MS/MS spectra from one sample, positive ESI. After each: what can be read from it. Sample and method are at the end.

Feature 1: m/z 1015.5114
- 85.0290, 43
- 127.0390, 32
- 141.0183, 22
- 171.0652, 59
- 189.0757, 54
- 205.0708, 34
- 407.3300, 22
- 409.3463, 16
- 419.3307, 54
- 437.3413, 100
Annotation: Ion formula C50H79O21+; adduct and structure open. Estimated probability 0.99. Retention 5.4 min.
Peak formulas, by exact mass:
85.0290: C4H5O2+
127.0390: C6H7O3+
141.0183: C6H5O4+
171.0652: C8H11O4+
189.0757: C8H13O5+
205.0708: C8H13O6+
407.3300: C29H43O+
409.3463: C29H45O+
419.3307: C30H43O+
437.3413: C30H45O2+

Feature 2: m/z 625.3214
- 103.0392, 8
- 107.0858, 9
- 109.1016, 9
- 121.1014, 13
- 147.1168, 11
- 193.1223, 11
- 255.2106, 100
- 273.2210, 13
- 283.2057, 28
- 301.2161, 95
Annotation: Ion formula C32H49O12+; adduct and structure open. Estimated probability 0.98. Retention 5.7 min.
Peak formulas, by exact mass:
103.0392: C4H7O3+
107.0858: C8H11+
109.1016: C8H13+
121.1014: C9H13+
147.1168: C11H15+
193.1223: C12H17O2+
255.2106: C19H27+
273.2210: C19H29O+
283.2057: C20H27O+
301.2161: C20H29O2+

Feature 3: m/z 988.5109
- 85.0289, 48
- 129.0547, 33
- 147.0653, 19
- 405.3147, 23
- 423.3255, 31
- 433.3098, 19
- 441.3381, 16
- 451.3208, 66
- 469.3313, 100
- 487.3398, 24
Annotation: Likely formula C48H74O20 ([M+NH4]+, ion C48H78NO20+). Estimated probability 0.99. Retention 5.7 min.
Peak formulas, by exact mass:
85.0289: C4H5O2+
129.0547: C6H9O3+
147.0653: C6H11O4+
405.3147: C29H41O+
423.3255: C29H43O2+
433.3098: C30H41O2+
441.3381: C29H45O3+
451.3208: C30H43O3+
469.3313: C30H45O4+

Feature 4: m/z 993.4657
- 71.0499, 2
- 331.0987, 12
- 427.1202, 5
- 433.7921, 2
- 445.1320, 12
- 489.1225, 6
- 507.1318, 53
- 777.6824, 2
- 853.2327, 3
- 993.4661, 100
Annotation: Likely formula C48H74O20 ([M+Na]+, ion C48H74NaO20+). Estimated probability 0.92. Retention 5.8 min.
Candidates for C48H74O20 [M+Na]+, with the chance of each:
CC1OC(OC2C(OC3C(OC4CCC5(C)C(CCC6(C)C5CC=C5C7CC(C)(C(=O)O)CC(=O)C7(C)CCC56C)C4(C)CO)OC(C(=O)O)C(O)C3O)OC(CO)C(O)C2O)C(O)C(O)C1O: 0.06
CC1OC(OC2C(O)C(C(=O)O)OC(OC3CCC4(C)C(CCC5(C)C4CC=C4C6CC(C)(C)CCC6(C(=O)O)C(O)CC45C)C3(C)C=O)C2OC2OC(CO)C(O)C(O)C2O)C(O)C(O)C1O: 0.05
CC1OC(OC2C(OC3C(OC4CCC5(C)C(CCC6(C)C5CC=C5C7CC(C)(CO)C(O)CC78CC(OC8=O)C56C)C4(C)C)OC(C(=O)O)C(O)C3O)OC(CO)C(O)C2O)C(O)C(O)C1O: 0.04
none of these: 0.85
Peak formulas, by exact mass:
427.1202: C17H24NaO11+
445.1320: C17H26NaO12+
507.1318: C18H28NaO15+
993.4661: C48H74NaO20+ precursor

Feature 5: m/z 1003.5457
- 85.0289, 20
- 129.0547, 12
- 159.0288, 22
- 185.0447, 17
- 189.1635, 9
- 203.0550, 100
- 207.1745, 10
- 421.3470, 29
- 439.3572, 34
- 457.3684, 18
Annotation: Ion formula C50H83O20+; adduct and structure open. Estimated probability 0.99. Retention 5.8 min.
Peak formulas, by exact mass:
85.0289: C4H5O2+
129.0547: C6H9O3+
159.0288: C6H7O5+
185.0447: C8H9O5+
203.0550: C8H11O6+
207.1745: C14H23O+
421.3470: C30H45O+
439.3572: C30H47O2+
457.3684: C30H49O3+

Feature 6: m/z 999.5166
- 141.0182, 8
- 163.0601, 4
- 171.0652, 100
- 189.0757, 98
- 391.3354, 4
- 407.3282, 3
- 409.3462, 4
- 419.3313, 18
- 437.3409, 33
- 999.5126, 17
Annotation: Ion formula C50H79O20+; adduct and structure open. Estimated probability 0.98. Retention 5.8 min.
Peak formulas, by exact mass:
141.0182: C6H5O4+
163.0601: C6H11O5+
171.0652: C8H11O4+
189.0757: C8H13O5+
391.3354: C29H43+
419.3313: C30H43O+
437.3409: C30H45O2+
999.5126: C50H79O20+ precursor

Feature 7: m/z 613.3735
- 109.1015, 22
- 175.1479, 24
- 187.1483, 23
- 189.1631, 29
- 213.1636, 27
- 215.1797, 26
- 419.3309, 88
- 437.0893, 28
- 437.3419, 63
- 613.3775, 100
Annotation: Ion formula C36H53O8+; adduct and structure open. Estimated probability 0.99. Retention 6.0 min.
Peak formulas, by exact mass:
109.1015: C8H13+
175.1479: C13H19+
187.1483: C14H19+
213.1636: C16H21+
215.1797: C16H23+
419.3309: C30H43O+
437.3419: C30H45O2+
613.3775: C36H53O8+ precursor

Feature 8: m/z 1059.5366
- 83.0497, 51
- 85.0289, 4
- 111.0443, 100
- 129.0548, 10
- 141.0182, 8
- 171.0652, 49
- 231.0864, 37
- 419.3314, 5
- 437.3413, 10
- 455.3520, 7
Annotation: Ion formula C52H83O22+; adduct and structure open. Estimated probability 1.00. Retention 6.0 min.
Peak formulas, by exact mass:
83.0497: C5H7O+
85.0289: C4H5O2+
111.0443: C6H7O2+
129.0548: C6H9O3+
141.0182: C6H5O4+
171.0652: C8H11O4+
231.0864: C10H15O6+
419.3314: C30H43O+
437.3413: C30H45O2+
455.3520: C30H47O3+

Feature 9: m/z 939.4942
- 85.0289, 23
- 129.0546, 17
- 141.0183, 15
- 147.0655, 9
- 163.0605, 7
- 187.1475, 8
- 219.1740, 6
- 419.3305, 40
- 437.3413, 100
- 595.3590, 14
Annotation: Ion formula C48H75O18+; adduct and structure open. Estimated probability 0.98. Retention 6.1 min.
Peak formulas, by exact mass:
85.0289: C4H5O2+
129.0546: C6H9O3+
141.0183: C6H5O4+
147.0655: C6H11O4+
163.0605: C6H11O5+
187.1475: C14H19+
219.1740: C15H23O+
419.3305: C30H43O+
437.3413: C30H45O2+

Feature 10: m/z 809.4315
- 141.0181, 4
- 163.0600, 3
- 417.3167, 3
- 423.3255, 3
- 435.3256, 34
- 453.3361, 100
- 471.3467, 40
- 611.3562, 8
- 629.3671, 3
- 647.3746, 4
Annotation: Ion formula C42H65O15+; adduct and structure open. Estimated probability 0.99. Retention 6.2 min.
Candidates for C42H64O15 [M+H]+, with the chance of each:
CC12CC(OC1=O)C1(C)CCC3(C)C(=CCC4C5(C)CCC(OC6OC(C(=O)O)C(O)C(O)C6OC6OC(CO)C(O)C(O)C6O)C(C)(CO)C5CCC43C)C1C2: 0.26
CC1(C(=O)O)CCC2(C)CCC3(C)C(=C2C1)C=CC1C2(C)CCC(OC4OC(C(=O)O)C(O)C(O)C4OC4OC(CO)C(O)C(O)C4O)C(C)(CO)C2CCC13C (in silico): 0.07
none of these: 0.67
Peak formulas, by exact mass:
141.0181: C6H5O4+
435.3256: C30H43O2+
453.3361: C30H45O3+
471.3467: C30H47O4+
611.3562: C36H51O8+

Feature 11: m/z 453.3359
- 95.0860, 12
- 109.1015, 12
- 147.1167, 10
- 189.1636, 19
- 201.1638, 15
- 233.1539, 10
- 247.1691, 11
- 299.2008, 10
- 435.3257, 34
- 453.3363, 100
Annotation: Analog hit: a known compound | CC(=CCCC(C)C1CCC2(C)C3=CCC4C(C)(C)C(=O)CCC4(C)C3CCC12C)C(=O)O | [M+H]+ | delta -2.0157 | -H2. Ion C30H45O3+, neutral C30H44O3. The formula is firmer than the structure. May be an in-source fragment of scan 10. Retention 6.3 min.
Peak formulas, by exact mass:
95.0860: C7H11+
109.1015: C8H13+
147.1167: C11H15+
201.1638: C15H21+
233.1539: C15H21O2+
247.1691: C16H23O2+
435.3257: C30H43O2+ (loss of H2O)
453.3363: C30H45O3+ precursor

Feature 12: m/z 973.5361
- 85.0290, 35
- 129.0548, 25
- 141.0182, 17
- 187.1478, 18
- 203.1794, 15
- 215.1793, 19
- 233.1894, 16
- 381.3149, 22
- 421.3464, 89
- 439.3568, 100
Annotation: Likely formula C49H80O19 ([M+H]+, ion C49H81O19+). Estimated probability 0.99. Retention 6.4 min.
Peak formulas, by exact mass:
85.0290: C4H5O2+
129.0548: C6H9O3+
141.0182: C6H5O4+
187.1478: C14H19+
203.1794: C15H23+
215.1793: C16H23+
233.1894: C16H25O+
381.3149: C27H41O+
421.3464: C30H45O+
439.3568: C30H47O2+

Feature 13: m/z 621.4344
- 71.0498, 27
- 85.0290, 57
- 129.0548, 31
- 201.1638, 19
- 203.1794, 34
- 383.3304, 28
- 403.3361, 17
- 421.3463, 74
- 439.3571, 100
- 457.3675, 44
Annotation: Likely formula C36H60O8 ([M+H]+, ion C36H61O8+). Estimated probability 0.96. Retention 6.4 min.
Peak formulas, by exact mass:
71.0498: C4H7O+
85.0290: C4H5O2+
129.0548: C6H9O3+
201.1638: C15H21+
203.1794: C15H23+
383.3304: C27H43O+
439.3571: C30H47O2+
457.3675: C30H49O3+

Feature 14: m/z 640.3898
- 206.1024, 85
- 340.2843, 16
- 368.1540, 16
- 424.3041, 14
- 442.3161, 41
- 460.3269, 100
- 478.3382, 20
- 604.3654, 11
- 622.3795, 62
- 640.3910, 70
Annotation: Likely formula C30H57NO13 ([M+H]+, ion C30H58NO13+). Estimated probability 0.99. Retention 6.6 min.
Candidates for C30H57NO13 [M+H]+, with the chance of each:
CCCCCCCCCCCCC(O)C=CC(O)C(N)C(O)C1OC(CO)C(OC2OC(CO)C(O)C(O)C2O)C(O)C1O: 0.08
CCCCCCCCCCCCCC=CC(O)C(N)C(O)C1(CO)OC(OC2C(CO)OC(O)C(O)C2O)C(O)C(O)C1O: 0.06
none of these: 0.86
Peak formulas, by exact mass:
206.1024: C8H16NO5+
340.2843: C20H38NO3+
368.1540: C14H26NO10+
442.3161: C24H44NO6+
460.3269: C24H46NO7+
478.3382: C24H48NO8+
622.3795: C30H56NO12+ (loss of H2O)
640.3910: C30H58NO13+ precursor

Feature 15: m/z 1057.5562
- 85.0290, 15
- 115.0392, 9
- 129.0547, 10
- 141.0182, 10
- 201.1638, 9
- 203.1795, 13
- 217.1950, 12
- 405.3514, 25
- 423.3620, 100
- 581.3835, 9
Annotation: Ion formula C53H85O21+; adduct and structure open. Estimated probability 0.94. Retention 6.7 min.
Peak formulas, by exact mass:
85.0290: C4H5O2+
115.0392: C5H7O3+
129.0547: C6H9O3+
141.0182: C6H5O4+
201.1638: C15H21+
203.1795: C15H23+
217.1950: C16H25+
405.3514: C30H45+
423.3620: C30H47O+

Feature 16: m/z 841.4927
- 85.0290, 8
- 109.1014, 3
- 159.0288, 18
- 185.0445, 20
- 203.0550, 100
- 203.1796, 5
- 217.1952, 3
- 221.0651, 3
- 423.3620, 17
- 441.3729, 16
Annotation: Ion formula C44H73O15+; adduct and structure open. Estimated probability 0.98. Retention 6.9 min.
Peak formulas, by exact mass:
85.0290: C4H5O2+
159.0288: C6H7O5+
185.0445: C8H9O5+
203.0550: C8H11O6+
203.1796: C15H23+
423.3620: C30H47O+
441.3729: C30H49O2+

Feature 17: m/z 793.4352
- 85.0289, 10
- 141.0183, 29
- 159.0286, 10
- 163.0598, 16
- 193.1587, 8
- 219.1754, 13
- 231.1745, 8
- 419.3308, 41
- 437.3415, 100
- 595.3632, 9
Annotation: Ion formula C42H65O14+; adduct and structure open. Estimated probability 0.99. Retention 7.0 min.
Peak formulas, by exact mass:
85.0289: C4H5O2+
141.0183: C6H5O4+
159.0286: C6H7O5+
163.0598: C6H11O5+
193.1587: C13H21O+
219.1754: C15H23O+
231.1745: C16H23O+
419.3308: C30H43O+
437.3415: C30H45O2+
595.3632: C36H51O7+

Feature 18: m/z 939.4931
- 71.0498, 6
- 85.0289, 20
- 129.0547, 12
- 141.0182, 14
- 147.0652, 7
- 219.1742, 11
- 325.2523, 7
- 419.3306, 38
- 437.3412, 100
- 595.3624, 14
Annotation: Ion formula C48H75O18+; adduct and structure open. Estimated probability 0.98. Retention 7.0 min.
Peak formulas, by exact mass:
71.0498: C4H7O+
85.0289: C4H5O2+
129.0547: C6H9O3+
141.0182: C6H5O4+
147.0652: C6H11O4+
219.1742: C15H23O+
325.2523: C23H33O+
419.3306: C30H43O+
437.3412: C30H45O2+
595.3624: C36H51O7+

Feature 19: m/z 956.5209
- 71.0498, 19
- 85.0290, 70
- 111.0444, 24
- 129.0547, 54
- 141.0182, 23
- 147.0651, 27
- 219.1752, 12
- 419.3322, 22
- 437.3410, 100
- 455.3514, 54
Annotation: Likely formula C48H74O18 ([M+NH4]+, ion C48H78NO18+). Estimated probability 0.99. Retention 7.0 min.
Peak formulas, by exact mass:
71.0498: C4H7O+
85.0290: C4H5O2+
111.0444: C6H7O2+
129.0547: C6H9O3+
141.0182: C6H5O4+
147.0651: C6H11O4+
219.1752: C15H23O+
419.3322: C30H43O+
437.3410: C30H45O2+
455.3514: C30H47O3+

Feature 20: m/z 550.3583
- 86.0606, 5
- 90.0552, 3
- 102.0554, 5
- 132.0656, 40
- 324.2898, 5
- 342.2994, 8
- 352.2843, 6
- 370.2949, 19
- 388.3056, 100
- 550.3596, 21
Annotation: Likely formula C27H51NO10 ([M+H]+, ion C27H52NO10+). Estimated probability 0.92. Retention 7.0 min.
Peak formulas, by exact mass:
86.0606: C4H8NO+
102.0554: C4H8NO2+
132.0656: C5H10NO3+
324.2898: C20H38NO2+
342.2994: C20H40NO3+
352.2843: C21H38NO3+
370.2949: C21H40NO4+
388.3056: C21H42NO5+
550.3596: C27H52NO10+ precursor

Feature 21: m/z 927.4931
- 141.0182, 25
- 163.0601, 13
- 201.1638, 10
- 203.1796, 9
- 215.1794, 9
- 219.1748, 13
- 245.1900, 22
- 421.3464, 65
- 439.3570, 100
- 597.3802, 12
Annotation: Likely formula C47H74O18 ([M+H]+, ion C47H75O18+). Estimated probability 0.92. Retention 7.0 min.
Peak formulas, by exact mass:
141.0182: C6H5O4+
163.0601: C6H11O5+
201.1638: C15H21+
203.1796: C15H23+
215.1794: C16H23+
219.1748: C15H23O+
245.1900: C17H25O+
421.3464: C30H45O+
439.3570: C30H47O2+
597.3802: C36H53O7+

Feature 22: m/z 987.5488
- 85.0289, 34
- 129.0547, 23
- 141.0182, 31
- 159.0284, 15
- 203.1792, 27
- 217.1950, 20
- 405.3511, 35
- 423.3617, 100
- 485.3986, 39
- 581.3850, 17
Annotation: Likely formula C50H82O19 ([M+H]+, ion C50H83O19+). Estimated probability 0.91. Retention 7.1 min.
Peak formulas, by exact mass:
85.0289: C4H5O2+
129.0547: C6H9O3+
141.0182: C6H5O4+
159.0284: C6H7O5+
203.1792: C15H23+
217.1950: C16H25+
405.3511: C30H45+
423.3617: C30H47O+
485.3986: C32H53O3+
581.3850: C36H53O6+

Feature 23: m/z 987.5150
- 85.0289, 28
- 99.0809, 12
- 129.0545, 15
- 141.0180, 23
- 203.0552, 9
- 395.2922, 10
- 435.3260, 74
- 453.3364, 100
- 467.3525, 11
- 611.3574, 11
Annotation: Likely formula C49H78O20 ([M+H]+, ion C49H79O20+). Estimated probability 0.98. Retention 7.1 min.
Peak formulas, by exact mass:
85.0289: C4H5O2+
99.0809: C6H11O+
129.0545: C6H9O3+
141.0180: C6H5O4+
203.0552: C8H11O6+
435.3260: C30H43O2+
453.3364: C30H45O3+
467.3525: C31H47O3+
611.3574: C36H51O8+

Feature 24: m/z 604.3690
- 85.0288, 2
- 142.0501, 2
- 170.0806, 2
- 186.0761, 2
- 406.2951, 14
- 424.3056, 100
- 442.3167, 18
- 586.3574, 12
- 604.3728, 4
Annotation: Ion formula C30H54NO11+; adduct and structure open. Estimated probability 0.96. Retention 7.3 min.
Peak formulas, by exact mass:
406.2951: C24H40NO4+
424.3056: C24H42NO5+
442.3167: C24H44NO6+
586.3574: C30H52NO10+ (loss of H2O)
604.3728: C30H54NO11+ precursor

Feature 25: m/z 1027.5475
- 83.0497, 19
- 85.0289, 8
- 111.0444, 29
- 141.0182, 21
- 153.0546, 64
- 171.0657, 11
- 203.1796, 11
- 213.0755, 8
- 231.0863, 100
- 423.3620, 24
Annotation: Ion formula C52H83O20+; adduct and structure open. Estimated probability 0.99. Retention 7.4 min.
Peak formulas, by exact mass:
83.0497: C5H7O+
85.0289: C4H5O2+
111.0444: C6H7O2+
141.0182: C6H5O4+
153.0546: C8H9O3+
171.0657: C8H11O4+
203.1796: C15H23+
213.0755: C10H13O5+
231.0863: C10H15O6+
423.3620: C30H47O+

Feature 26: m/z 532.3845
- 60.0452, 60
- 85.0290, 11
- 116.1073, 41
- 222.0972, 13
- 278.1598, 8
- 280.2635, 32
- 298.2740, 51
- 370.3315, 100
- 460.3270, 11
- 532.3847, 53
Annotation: Tentative composition C28H54NO8+. Estimated probability 0.81. Retention 7.4 min.
Peak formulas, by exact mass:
60.0452: C2H6NO+
85.0290: C4H5O2+
116.1073: C6H14NO+
222.0972: C8H16NO6+
278.1598: C12H24NO6+
280.2635: C18H34NO+
298.2740: C18H36NO2+
370.3315: C22H44NO3+
460.3270: C24H46NO7+ (loss of C4H8O)
532.3847: C28H54NO8+ precursor

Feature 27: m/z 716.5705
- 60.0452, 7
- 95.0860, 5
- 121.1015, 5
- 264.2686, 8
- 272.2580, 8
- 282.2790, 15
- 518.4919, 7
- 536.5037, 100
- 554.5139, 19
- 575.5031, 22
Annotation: Ion formula C40H78NO9+; adduct and structure open. Class: Sphingolipids. Estimated probability 0.99. Retention 7.4 min.
Peak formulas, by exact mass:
60.0452: C2H6NO+
95.0860: C7H11+
121.1015: C9H13+
264.2686: C18H34N+
272.2580: C16H34NO2+
282.2790: C18H36NO+
518.4919: C34H64NO2+
536.5037: C34H66NO3+
554.5139: C34H68NO4+
575.5031: C37H67O4+

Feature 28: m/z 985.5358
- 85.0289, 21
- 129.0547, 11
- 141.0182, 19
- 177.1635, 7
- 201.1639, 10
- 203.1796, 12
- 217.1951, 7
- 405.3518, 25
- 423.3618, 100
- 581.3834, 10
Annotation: Likely formula C50H80O19 ([M+H]+, ion C50H81O19+). Estimated probability 0.93. Retention 7.5 min.
Peak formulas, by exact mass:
85.0289: C4H5O2+
129.0547: C6H9O3+
141.0182: C6H5O4+
177.1635: C13H21+
201.1639: C15H21+
203.1796: C15H23+
217.1951: C16H25+
405.3518: C30H45+
423.3618: C30H47O+
581.3834: C36H53O6+

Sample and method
Organism or sample type: Arachis hypogaea
MS platform: Orbitrap Fusion
Setting: botanical garden, adult live plants
Data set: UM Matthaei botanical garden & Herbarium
Tags: Plant peptides
